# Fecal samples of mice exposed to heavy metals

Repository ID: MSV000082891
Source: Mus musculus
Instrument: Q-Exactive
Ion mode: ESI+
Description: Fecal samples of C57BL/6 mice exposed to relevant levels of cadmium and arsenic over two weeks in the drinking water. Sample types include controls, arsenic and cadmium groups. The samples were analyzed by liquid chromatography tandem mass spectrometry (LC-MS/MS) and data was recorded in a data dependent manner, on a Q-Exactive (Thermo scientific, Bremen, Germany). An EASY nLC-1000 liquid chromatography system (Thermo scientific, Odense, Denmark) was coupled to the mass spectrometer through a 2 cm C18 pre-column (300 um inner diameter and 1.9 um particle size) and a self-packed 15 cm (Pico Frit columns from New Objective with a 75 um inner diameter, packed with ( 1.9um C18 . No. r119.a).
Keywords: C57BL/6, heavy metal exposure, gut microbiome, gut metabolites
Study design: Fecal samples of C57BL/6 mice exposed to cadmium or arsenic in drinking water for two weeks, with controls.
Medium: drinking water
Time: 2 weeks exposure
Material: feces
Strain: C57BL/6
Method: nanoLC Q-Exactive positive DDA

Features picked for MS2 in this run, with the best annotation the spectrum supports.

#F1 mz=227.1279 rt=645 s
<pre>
(107.086 35) <C8H11+>
(111.045 53) <C6H7O2+>
(121.102 100) <C9H13+>
(139.112 36) <C9H15O+ loss of C3H4O3>
(149.096 44) <C10H13O+ loss of C2H6O3>
(153.091 43) <C9H13O2+ loss of C3H6O2>
(163.112 40) <C11H15O+ loss of CH2O2 + H2O>
(167.071 54) <C9H11O3+ loss of C3H8O>
(167.107 69) <C10H15O2+ loss of C2H4O2>
(191.107 45) <C12H15O2+ loss of 2 H2O>
</pre>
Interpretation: Ion C12H19O4+, likely [M+H]+ of C12H18O4; structure open. Estimated probability 0.89.

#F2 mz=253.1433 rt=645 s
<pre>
(81.071 29) <C6H9+>
(109.065 36) <C7H9O+>
(121.065 100) <C8H9O+>
(123.081 36) <C8H11O+>
(147.117 34) <C11H15+>
(175.112 31) <C12H15O+ loss of C2H6O3>
(189.128 38) <C13H17O+ loss of CH2O2 + H2O>
(199.112 51) <C14H15O+ loss of 3 H2O>
(217.123 94) <C14H17O2+ loss of 2 H2O>
(235.133 30) <C14H19O3+ loss of H2O>
</pre>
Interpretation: The ion is C14H21O4+. Estimated probability 1.00.

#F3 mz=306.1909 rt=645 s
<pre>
(95.086 22) <C7H11+>
(121.065 52) <C8H9O+>
(147.117 19) <C11H15+>
(175.112 19) <C12H15O+>
(189.128 22) <C13H17O+>
(193.123 35) <C12H17O2+>
(199.112 24)
(211.133 32) <C12H19O3+ loss of C2H9NO3>
(217.123 100) <C14H17O2+ loss of H11NO4>
(235.133 55) <C14H19O3+ loss of H9NO3>
</pre>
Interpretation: Ion C14H28NO6+, likely [M+NH4]+ of C14H24O6; structure open. Estimated probability 0.98.
Candidates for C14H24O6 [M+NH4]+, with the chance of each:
  3,10-dihydroxy-4,9-dimethyldodec-6-enedioic acid, CC(CC=CCC(C)C(O)CC(=O)O)C(O)CC(=O)O (0.29)
  none of these (0.71)

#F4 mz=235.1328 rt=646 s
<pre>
(81.071 36) <C6H9+>
(121.065 100) <C8H9O+>
(175.112 47) <C12H15O+ loss of C2H4O2>
(189.128 37) <C13H17O+ loss of CH2O2>
(191.082 40)
(199.112 45) <C14H15O+ loss of 2 H2O>
(217.050 71)
(217.098 70)
(217.123 57) <C14H17O2+ loss of H2O>
(235.133 36) <precursor>
</pre>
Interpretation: The ion is C14H19O3+. Estimated probability 1.00.

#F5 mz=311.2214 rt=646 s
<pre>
(69.071 28) <C5H9+>
(81.071 65) <C6H9+>
(99.081 71) <C6H11O+>
(107.086 27) <C8H11+>
(133.101 30) <C10H13+>
(145.101 34) <C11H13+>
(147.117 31) <C11H15+>
(159.117 27) <C12H15+>
(249.147 37)
(275.201 100) <C18H27O2+ loss of 2 H2O>
</pre>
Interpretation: The ion is C18H31O4+. Estimated probability 1.00.

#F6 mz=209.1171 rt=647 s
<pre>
(107.086 51) <C8H11+>
(121.102 73) <C9H13+ loss of C3H4O3>
(124.076 65)
(131.086 100) <C10H11+ loss of C2H6O3>
(145.101 46) <C11H13+ loss of CH2O2 + H2O>
(149.096 78) <C10H13O+ loss of C2H4O2>
(151.112 49) <C10H15O+ loss of C2H2O2>
(167.107 57) <C10H15O2+ loss of C2H2O>
(167.143 58)
(191.107 40) <C12H15O2+ loss of H2O>
</pre>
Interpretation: Level 4: C12H17O3+.

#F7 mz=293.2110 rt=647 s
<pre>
(69.071 85) <C5H9+>
(81.071 93) <C6H9+>
(95.086 67) <C7H11+>
(105.070 65) <C8H9+>
(107.086 51) <C8H11+>
(119.086 51) <C9H11+>
(133.101 61) <C10H13+>
(177.055 88)
(275.201 100) <C18H27O2+ loss of H2O>
(293.211 57) <precursor>
</pre>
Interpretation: The ion is C18H29O3+. Estimated probability 0.99.

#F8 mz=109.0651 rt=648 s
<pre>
(53.040 8) <C4H5+ loss of C3H4O>
(67.055 45) <C5H7+ loss of C2H2O>
(69.034 6) <C4H5O+ loss of C3H4>
(79.055 56) <C6H7+ loss of CH2O>
(81.034 40) <C5H5O+ loss of C2H4>
(81.071 100) <C6H9+ loss of CO>
(82.074 4)
(87.005 14)
(88.005 6)
(109.065 68) <precursor>
</pre>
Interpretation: The ion is C7H9O+. Estimated probability 1.00.

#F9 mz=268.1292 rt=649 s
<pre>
(72.082 5) <C4H10N+>
(123.056 3)
(151.051 78) <C7H7N2O2+>
(169.061 12) <C7H9N2O3+ loss of C5H9NO>
(172.007 6)
(222.124 100) <C11H16N3O2+ loss of CH2O2>
(223.054 12)
(250.054 3)
(250.119 6) <C12H16N3O3+ loss of H2O>
(268.130 64) <precursor>
</pre>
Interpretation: Ion C12H18N3O4+, likely [M+H]+ of C12H17N3O4; structure open. Likely class: Carboxylic acids and derivatives. Estimated probability 0.81.

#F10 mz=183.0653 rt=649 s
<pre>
(83.050 6) <C5H7O+>
(95.050 47) <C6H7O+ loss of C3H4O3>
(95.086 5) <C7H11+ loss of C2O4>
(123.044 100) <C7H7O2+ loss of C2H4O2>
(123.081 16)
(137.060 4) <C8H9O2+ loss of CH2O2>
(140.047 19) <C7H8O3+•>
(155.071 47) <C8H11O3+ loss of CO>
(165.091 7)
(183.066 16) <precursor>
</pre>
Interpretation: Ion C9H11O4+, likely [M+H]+ of C9H10O4; structure open. Estimated probability 0.95.
Candidates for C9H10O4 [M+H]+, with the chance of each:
  Syringaldehyde, COc1cc(C=O)cc(OC)c1O (0.28)
  5-hydroxy-2,4-dimethoxybenzaldehyde, COc1cc(OC)c(C=O)cc1O (0.03)
  4-hydroxy-2,5-dimethoxybenzaldehyde, COc1cc(C=O)c(OC)cc1O (0.03)
  none of these (0.66)

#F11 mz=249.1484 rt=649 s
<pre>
(93.071 4) <C7H9+>
(107.086 4) <C8H11+>
(109.102 6) <C8H13+>
(121.102 4) <C9H13+>
(131.086 8) <C10H11+>
(177.091 34) <C11H13O2+ loss of C4H8O>
(185.133 4) <C14H17+ loss of CH2O2 + H2O>
(186.092 9)
(231.138 13) <C15H19O2+ loss of H2O>
(249.149 100) <precursor>
</pre>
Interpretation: Tentative composition C15H21O3+. Estimated probability 0.81.

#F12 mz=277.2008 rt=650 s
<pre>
(81.071 61) <C6H9+>
(93.071 37) <C7H9+>
(95.086 100) <C7H11+>
(107.086 44) <C8H11+>
(109.102 50) <C8H13+>
(121.102 82) <C9H13+>
(163.148 37) <C12H19+>
(177.164 58) <C13H21+>
(187.149 79) <C14H19+ loss of H10O5>
(205.159 39) <C14H21O+ loss of H8O4>
</pre>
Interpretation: Ion C14H29O5+, likely [M+H]+ of C14H28O5; structure open. Estimated probability 1.00.
